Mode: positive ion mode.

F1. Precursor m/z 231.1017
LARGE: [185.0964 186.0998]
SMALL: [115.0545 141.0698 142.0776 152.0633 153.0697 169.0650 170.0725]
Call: C14H15O3+; most likely C14H14O3 as [M+H]+. No structure assigned. Class: Naphthalenes. Estimated probability 1.00. RT 12.3 min.
Annotated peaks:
- 115.0545: C9H7+
- 141.0698: C11H9+ loss of C3H6O3
- 153.0697: C12H9+ loss of C2H6O3
- 169.0650: C12H9O+ loss of C2H6O2
- 170.0725: C12H10O+•
- 185.0964: C13H13O+ loss of CH2O2

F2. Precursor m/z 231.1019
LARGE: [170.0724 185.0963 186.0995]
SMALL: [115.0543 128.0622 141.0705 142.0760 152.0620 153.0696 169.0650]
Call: C14H15O3+; most likely C14H14O3 as [M+H]+. No structure assigned. Class: Naphthalenes. Estimated probability 1.00. RT 12.4 min.
Annotated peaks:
- 115.0543: C9H7+
- 141.0705: C11H9+ loss of C3H6O3
- 152.0620: C12H8+•
- 153.0696: C12H9+ loss of C2H6O3
- 169.0650: C12H9O+ loss of C2H6O2
- 170.0724: C12H10O+•
- 185.0963: C13H13O+ loss of CH2O2

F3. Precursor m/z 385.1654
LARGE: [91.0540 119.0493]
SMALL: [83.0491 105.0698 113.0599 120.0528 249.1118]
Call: C22H25O6+; most likely C22H24O6 as [M+H]+. No structure assigned. Estimated probability 0.93. RT 12.5 min.
Annotated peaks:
- 83.0491: C5H7O+
- 91.0540: C7H7+
- 105.0698: C8H9+
- 113.0599: C6H9O2+
- 119.0493: C8H7O+
- 249.1118: C14H17O4+

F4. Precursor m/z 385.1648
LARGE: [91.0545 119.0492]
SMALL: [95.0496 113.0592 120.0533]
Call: C22H25O6+; most likely C22H24O6 as [M+H]+. No structure assigned. Estimated probability 0.93. RT 12.6 min.
Annotated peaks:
- 91.0545: C7H7+
- 95.0496: C6H7O+
- 113.0592: C6H9O2+
- 119.0492: C8H7O+

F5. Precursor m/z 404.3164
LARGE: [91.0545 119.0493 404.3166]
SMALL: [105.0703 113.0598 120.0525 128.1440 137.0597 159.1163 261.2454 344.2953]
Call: Ion formula C25H42NO3+; adduct and structure open. Estimated probability 0.99. RT 12.7 min.
Annotated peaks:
- 91.0545: C7H7+
- 105.0703: C8H9+
- 119.0493: C8H7O+
- 137.0597: C8H9O2+
- 344.2953: C23H38NO+ loss of C2H4O2
- 404.3166: precursor

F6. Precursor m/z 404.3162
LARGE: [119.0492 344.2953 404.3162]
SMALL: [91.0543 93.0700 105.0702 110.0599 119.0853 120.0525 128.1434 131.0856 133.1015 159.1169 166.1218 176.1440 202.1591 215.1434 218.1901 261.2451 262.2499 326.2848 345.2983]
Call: C25H42NO3+; most likely C25H41NO3 as [M+H]+. No structure assigned. Estimated probability 0.85. RT 12.8 min.
Annotated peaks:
- 91.0543: C7H7+
- 93.0700: C7H9+
- 105.0702: C8H9+
- 110.0599: C6H8NO+
- 119.0492: C8H7O+
- 119.0853: C9H11+
- 128.1434: C8H18N+
- 131.0856: C10H11+
- 133.1015: C10H13+
- 159.1169: C12H15+
- 176.1440: C12H18N+
- 202.1591: C14H20N+
- 215.1434: C15H19O+
- 218.1901: C15H24N+
- 261.2451: C18H31N+•
- 326.2848: C23H36N+ loss of C2H6O3
- 344.2953: C23H38NO+ loss of C2H4O2
- 404.3162: precursor

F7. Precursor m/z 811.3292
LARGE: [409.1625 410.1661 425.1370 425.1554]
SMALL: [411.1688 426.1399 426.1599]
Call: Unassigned. RT 13.0 min.

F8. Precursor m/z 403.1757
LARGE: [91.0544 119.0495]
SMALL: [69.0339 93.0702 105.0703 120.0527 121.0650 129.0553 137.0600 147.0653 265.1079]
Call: C22H27O7+; most likely C22H26O7 as [M+H]+. No structure assigned. Class: Benzene and substituted derivatives. Estimated probability 0.96. RT 13.0 min.
Possible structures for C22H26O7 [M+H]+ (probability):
- 0.06 Cc1ccc(C2OC3COC(c4ccc(CO)cc4)OC3C(C(O)CO)O2)cc1 (in silico)
- 0.04 Cc1ccc(C2OCC3OC(c4ccc(CO)cc4)OC(C(O)CO)C3O2)cc1 (in silico)
- 0.04 Cc1ccc(C(=O)OCC(O)C(O)C(O)C2COC(c3ccc(C)cc3)O2)cc1 (in silico)
- 0.86 none of these
Annotated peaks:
- 69.0339: C4H5O+
- 91.0544: C7H7+
- 93.0702: C7H9+
- 105.0703: C8H9+
- 119.0495: C8H7O+
- 121.0650: C8H9O+
- 129.0553: C6H9O3+
- 137.0600: C8H9O2+
- 147.0653: C6H11O4+
- 265.1079: C14H17O5+

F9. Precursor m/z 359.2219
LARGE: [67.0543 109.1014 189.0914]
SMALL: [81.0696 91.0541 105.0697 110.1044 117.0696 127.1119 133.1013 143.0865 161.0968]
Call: Ion formula C22H31O4+; adduct and structure open. Estimated probability 1.00. RT 13.1 min.
Annotated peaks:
- 67.0543: C5H7+
- 81.0696: C6H9+
- 91.0541: C7H7+
- 105.0697: C8H9+
- 109.1014: C8H13+
- 117.0696: C9H9+
- 127.1119: C8H15O+
- 133.1013: C10H13+
- 143.0865: C11H11+
- 161.0968: C11H13O+
- 189.0914: C12H13O2+

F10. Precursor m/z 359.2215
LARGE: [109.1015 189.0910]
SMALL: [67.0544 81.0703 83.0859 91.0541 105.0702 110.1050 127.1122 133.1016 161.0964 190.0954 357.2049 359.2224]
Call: Ion formula C22H31O4+; adduct and structure open. Estimated probability 1.00. RT 13.1 min.
Annotated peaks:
- 67.0544: C5H7+
- 81.0703: C6H9+
- 83.0859: C6H11+
- 91.0541: C7H7+
- 105.0702: C8H9+
- 109.1015: C8H13+
- 127.1122: C8H15O+
- 133.1016: C10H13+
- 161.0964: C11H13O+
- 189.0910: C12H13O2+
- 359.2224: precursor

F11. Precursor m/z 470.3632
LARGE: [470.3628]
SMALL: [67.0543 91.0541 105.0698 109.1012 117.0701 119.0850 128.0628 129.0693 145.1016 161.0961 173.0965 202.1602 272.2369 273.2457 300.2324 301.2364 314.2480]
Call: Ion formula C30H48NO3+; adduct and structure open. Estimated probability 0.98. RT 13.3 min.
Possible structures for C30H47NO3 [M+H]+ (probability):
- 0.10 CC(C)C1CCC2(C)C3CCC45CCCC4C2(CCC2C4(C)CCC(O)C2(C)C(=O)O4)C1N5C3
- 0.03 CC(C)C1CCC2(C)C3CCC45CCCC4C2(CCC2C4(C)CCCC2(C)C(=O)O4)C1N5C3O (in silico)
- 0.87 none of these
Annotated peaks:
- 67.0543: C5H7+
- 91.0541: C7H7+
- 105.0698: C8H9+
- 109.1012: C8H13+
- 117.0701: C9H9+
- 119.0850: C9H11+
- 128.0628: C10H8+•
- 129.0693: C10H9+
- 145.1016: C11H13+
- 161.0961: C11H13O+
- 173.0965: C12H13O+
- 202.1602: C14H20N+
- 272.2369: C19H30N+
- 273.2457: C19H31N+•
- 300.2324: C20H30NO+
- 314.2480: C21H32NO+
- 470.3628: precursor

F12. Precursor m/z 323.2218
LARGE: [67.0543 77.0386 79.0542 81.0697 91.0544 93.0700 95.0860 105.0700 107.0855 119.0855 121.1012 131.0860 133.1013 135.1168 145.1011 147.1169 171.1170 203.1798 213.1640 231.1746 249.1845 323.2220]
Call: Ion formula C19H31O4+; adduct and structure open. Estimated probability 1.00. RT 13.4 min.
Annotated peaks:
- 67.0543: C5H7+
- 77.0386: C6H5+
- 79.0542: C6H7+
- 81.0697: C6H9+
- 91.0544: C7H7+
- 93.0700: C7H9+
- 95.0860: C7H11+
- 105.0700: C8H9+
- 107.0855: C8H11+
- 119.0855: C9H11+
- 121.1012: C9H13+
- 131.0860: C10H11+
- 133.1013: C10H13+
- 135.1168: C10H15+
- 145.1011: C11H13+
- 147.1169: C11H15+
- 171.1170: C13H15+
- 203.1798: C15H23+
- 213.1640: C16H21+
- 231.1746: C16H23O+ loss of C3H8O3
- 249.1845: C16H25O2+ loss of C3H6O2
- 323.2220: precursor

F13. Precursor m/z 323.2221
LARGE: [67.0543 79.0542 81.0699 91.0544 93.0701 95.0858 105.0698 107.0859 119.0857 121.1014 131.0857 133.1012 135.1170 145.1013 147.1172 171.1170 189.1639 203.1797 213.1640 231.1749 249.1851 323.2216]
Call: Ion formula C19H31O4+; adduct and structure open. Estimated probability 1.00. RT 13.4 min.
Annotated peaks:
- 67.0543: C5H7+
- 79.0542: C6H7+
- 81.0699: C6H9+
- 91.0544: C7H7+
- 93.0701: C7H9+
- 95.0858: C7H11+
- 105.0698: C8H9+
- 107.0859: C8H11+
- 119.0857: C9H11+
- 121.1014: C9H13+
- 131.0857: C10H11+
- 133.1012: C10H13+
- 135.1170: C10H15+
- 145.1013: C11H13+
- 147.1172: C11H15+
- 171.1170: C13H15+
- 189.1639: C14H21+
- 203.1797: C15H23+
- 213.1640: C16H21+
- 231.1749: C16H23O+ loss of C3H8O3
- 249.1851: C16H25O2+ loss of C3H6O2
- 323.2216: precursor

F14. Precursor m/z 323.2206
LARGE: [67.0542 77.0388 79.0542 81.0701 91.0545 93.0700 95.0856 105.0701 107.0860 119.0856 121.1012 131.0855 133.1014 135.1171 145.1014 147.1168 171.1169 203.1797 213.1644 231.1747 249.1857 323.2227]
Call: Ion formula C19H31O4+; adduct and structure open. Estimated probability 1.00. RT 13.4 min.
Annotated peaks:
- 67.0542: C5H7+
- 77.0388: C6H5+
- 79.0542: C6H7+
- 81.0701: C6H9+
- 91.0545: C7H7+
- 93.0700: C7H9+
- 95.0856: C7H11+
- 105.0701: C8H9+
- 107.0860: C8H11+
- 119.0856: C9H11+
- 121.1012: C9H13+
- 131.0855: C10H11+
- 133.1014: C10H13+
- 135.1171: C10H15+
- 145.1014: C11H13+
- 147.1168: C11H15+
- 171.1169: C13H15+
- 203.1797: C15H23+
- 213.1644: C16H21+
- 231.1747: C16H23O+ loss of C3H8O3
- 249.1857: C16H25O2+ loss of C3H6O2
- 323.2227: precursor

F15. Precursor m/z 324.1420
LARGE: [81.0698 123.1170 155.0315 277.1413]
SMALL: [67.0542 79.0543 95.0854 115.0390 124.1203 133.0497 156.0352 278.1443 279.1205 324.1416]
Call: C14H23NNaO6+; most likely C14H23NO6 as [M+Na]+. No structure assigned. Estimated probability 0.97. RT 13.8 min.
Annotated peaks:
- 79.0543: C6H7+
- 81.0698: C6H9+
- 95.0854: C7H11+
- 115.0390: C5H7O3+
- 123.1170: C9H15+
- 155.0315: C5H8NaO4+
- 279.1205: C13H20NaO5+ loss of CH3NO
- 324.1416: precursor

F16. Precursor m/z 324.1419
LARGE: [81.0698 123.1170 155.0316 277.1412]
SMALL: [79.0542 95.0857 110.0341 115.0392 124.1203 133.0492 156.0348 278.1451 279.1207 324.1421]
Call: C14H23NNaO6+; most likely C14H23NO6 as [M+Na]+. No structure assigned. Estimated probability 0.97. RT 13.9 min.
Annotated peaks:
- 79.0542: C6H7+
- 81.0698: C6H9+
- 95.0857: C7H11+
- 115.0392: C5H7O3+
- 123.1170: C9H15+
- 133.0492: C5H9O4+
- 155.0316: C5H8NaO4+
- 279.1207: C13H20NaO5+ loss of CH3NO
- 324.1421: precursor

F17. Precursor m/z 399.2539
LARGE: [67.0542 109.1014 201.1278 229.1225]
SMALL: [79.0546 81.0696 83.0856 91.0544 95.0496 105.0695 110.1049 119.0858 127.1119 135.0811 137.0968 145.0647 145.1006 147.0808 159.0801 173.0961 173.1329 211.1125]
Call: Ion formula C25H35O4+; adduct and structure open. Estimated probability 0.97. RT 14.9 min.
Annotated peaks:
- 67.0542: C5H7+
- 79.0546: C6H7+
- 81.0696: C6H9+
- 83.0856: C6H11+
- 91.0544: C7H7+
- 95.0496: C6H7O+
- 105.0695: C8H9+
- 109.1014: C8H13+
- 119.0858: C9H11+
- 127.1119: C8H15O+
- 135.0811: C9H11O+
- 137.0968: C9H13O+
- 145.1006: C11H13+
- 147.0808: C10H11O+
- 159.0801: C11H11O+
- 173.0961: C12H13O+
- 173.1329: C13H17+
- 201.1278: C14H17O+
- 211.1125: C15H15O+
- 229.1225: C15H17O2+

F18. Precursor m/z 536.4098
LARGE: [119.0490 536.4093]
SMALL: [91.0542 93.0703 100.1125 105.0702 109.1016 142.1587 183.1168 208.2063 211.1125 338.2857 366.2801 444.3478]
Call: Best ion formula, uncertain: C35H54NO3+. Estimated probability 0.77. RT 15.2 min.
Annotated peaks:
- 91.0542: C7H7+
- 93.0703: C7H9+
- 100.1125: C6H14N+
- 105.0702: C8H9+
- 109.1016: C8H13+
- 119.0490: C8H7O+
- 142.1587: C9H20N+
- 183.1168: C14H15+
- 208.2063: C14H26N+
- 211.1125: C15H15O+
- 338.2857: C24H36N+
- 366.2801: C25H36NO+
- 444.3478: C28H46NO3+ loss of C7H8
- 536.4093: precursor

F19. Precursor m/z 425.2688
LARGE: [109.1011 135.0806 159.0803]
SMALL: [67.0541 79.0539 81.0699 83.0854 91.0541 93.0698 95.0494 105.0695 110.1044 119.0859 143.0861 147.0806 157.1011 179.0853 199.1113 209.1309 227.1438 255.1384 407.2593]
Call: Ion formula C27H37O4+; adduct and structure open. Estimated probability 1.00. RT 15.4 min.
Annotated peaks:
- 67.0541: C5H7+
- 79.0539: C6H7+
- 81.0699: C6H9+
- 83.0854: C6H11+
- 91.0541: C7H7+
- 93.0698: C7H9+
- 95.0494: C6H7O+
- 105.0695: C8H9+
- 109.1011: C8H13+
- 119.0859: C9H11+
- 135.0806: C9H11O+
- 143.0861: C11H11+
- 147.0806: C10H11O+
- 157.1011: C12H13+
- 159.0803: C11H11O+
- 179.0853: C14H11+
- 199.1113: C14H15O+
- 227.1438: C16H19O+
- 255.1384: C17H19O2+
- 407.2593: C27H35O3+ loss of H2O

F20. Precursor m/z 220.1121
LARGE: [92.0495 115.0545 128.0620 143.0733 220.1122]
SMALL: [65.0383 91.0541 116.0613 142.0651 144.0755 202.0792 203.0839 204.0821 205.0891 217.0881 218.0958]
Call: Ion formula C16H14N+; adduct and structure open. Estimated probability 1.00. RT 15.6 min.
Annotated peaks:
- 65.0383: C5H5+
- 91.0541: C7H7+
- 92.0495: C6H6N+
- 115.0545: C9H7+
- 116.0613: C9H8+•
- 128.0620: C10H8+•
- 142.0651: C10H8N+ loss of C6H6
- 143.0733: C10H9N+•
- 204.0821: C15H10N+ loss of CH4
- 205.0891: C15H11N+•
- 220.1122: precursor

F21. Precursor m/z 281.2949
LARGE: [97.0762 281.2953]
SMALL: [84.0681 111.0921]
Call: C18H37N2+; most likely C18H36N2 as [M+H]+. No structure assigned. Estimated probability 0.99. RT 15.9 min.
Possible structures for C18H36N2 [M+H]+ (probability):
- 0.48 2-pentadecyl-4,5-dihydro-1H-imidazole, CCCCCCCCCCCCCCCC1=NCCN1
- 0.52 none of these
Annotated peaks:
- 97.0762: C5H9N2+
- 111.0921: C6H11N2+
- 281.2953: precursor

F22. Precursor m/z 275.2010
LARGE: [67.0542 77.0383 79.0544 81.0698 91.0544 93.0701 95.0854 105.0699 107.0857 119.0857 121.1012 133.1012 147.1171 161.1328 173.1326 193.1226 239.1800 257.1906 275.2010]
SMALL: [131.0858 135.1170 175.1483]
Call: Ion formula C18H27O2+; adduct and structure open. Estimated probability 1.00. RT 16.5 min.
Annotated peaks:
- 67.0542: C5H7+
- 77.0383: C6H5+
- 79.0544: C6H7+
- 81.0698: C6H9+
- 91.0544: C7H7+
- 93.0701: C7H9+
- 95.0854: C7H11+
- 105.0699: C8H9+
- 107.0857: C8H11+
- 119.0857: C9H11+
- 121.1012: C9H13+
- 131.0858: C10H11+
- 133.1012: C10H13+
- 135.1170: C10H15+
- 147.1171: C11H15+
- 161.1328: C12H17+
- 173.1326: C13H17+
- 175.1483: C13H19+
- 193.1226: C12H17O2+ loss of C6H10
- 239.1800: C18H23+ loss of 2 H2O
- 257.1906: C18H25O+ loss of H2O
- 275.2010: precursor

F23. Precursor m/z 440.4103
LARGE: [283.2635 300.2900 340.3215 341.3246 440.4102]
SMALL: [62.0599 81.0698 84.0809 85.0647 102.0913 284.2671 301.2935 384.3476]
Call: C27H54NO3+; most likely C27H53NO3 as [M+H]+. No structure assigned. Class: Fatty Acyls. Estimated probability 0.95. RT 17.2 min.
Possible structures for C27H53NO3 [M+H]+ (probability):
- 0.20 CCCCCCCCCCCCCCCC(=O)OCCN1C(C)(C)CC(O)CC1(C)C (in silico)
- 0.80 none of these
Annotated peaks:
- 81.0698: C6H9+
- 84.0809: C5H10N+
- 85.0647: C5H9O+
- 102.0913: C5H12NO+
- 283.2635: C18H35O2+
- 300.2900: C18H38NO2+
- 340.3215: C21H42NO2+
- 440.4102: precursor

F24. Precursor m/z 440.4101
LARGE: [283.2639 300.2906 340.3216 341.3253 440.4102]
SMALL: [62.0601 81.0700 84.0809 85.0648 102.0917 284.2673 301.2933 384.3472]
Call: C27H54NO3+; most likely C27H53NO3 as [M+H]+. No structure assigned. Estimated probability 0.96. RT 17.2 min.
Possible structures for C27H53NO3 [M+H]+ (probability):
- 0.20 CCCCCCCCCCCCCCCC(=O)OCCN1C(C)(C)CC(O)CC1(C)C (in silico)
- 0.80 none of these
Annotated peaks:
- 81.0700: C6H9+
- 84.0809: C5H10N+
- 85.0648: C5H9O+
- 102.0917: C5H12NO+
- 283.2639: C18H35O2+
- 300.2906: C18H38NO2+
- 340.3216: C21H42NO2+
- 384.3472: C23H46NO3+ loss of C4H8
- 440.4102: precursor

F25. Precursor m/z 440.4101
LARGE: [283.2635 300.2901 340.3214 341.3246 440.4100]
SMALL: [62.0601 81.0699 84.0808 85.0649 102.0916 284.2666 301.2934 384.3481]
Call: C27H54NO3+; most likely C27H53NO3 as [M+H]+. No structure assigned. Class: Fatty Acyls. Estimated probability 0.95. RT 17.2 min.
Possible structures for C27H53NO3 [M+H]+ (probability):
- 0.20 CCCCCCCCCCCCCCCC(=O)OCCN1C(C)(C)CC(O)CC1(C)C (in silico)
- 0.80 none of these
Annotated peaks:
- 81.0699: C6H9+
- 84.0808: C5H10N+
- 85.0649: C5H9O+
- 102.0916: C5H12NO+
- 283.2635: C18H35O2+
- 300.2901: C18H38NO2+
- 340.3214: C21H42NO2+
- 440.4100: precursor

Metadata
Organism: Pseudo-nitzschia multistriata
Mass spectrometer: Bruker Daltonics maXis series
Preparation in this study: Cells filtered, lyophilized, sequentially extracted with dichloromethane, dichloromethane:methanol 1:1 and methanol; C18 UPLC, water/acetonitrile with formic acid, positive ESI, Bruker maXis QToF data-dependent MS/MS.
Study design: The marine diatom Pseudo-nitzschia multistriata was studied during sexual reproduction. Vegetative monocultures of two opposite mating types were compared with mixed cultures (cross) at three harvest times. Cell extracts were profiled by untargeted LC-MS/MS.
Run details: medium: artificial sea water; material: cell pellet endo-metabolites
Dataset: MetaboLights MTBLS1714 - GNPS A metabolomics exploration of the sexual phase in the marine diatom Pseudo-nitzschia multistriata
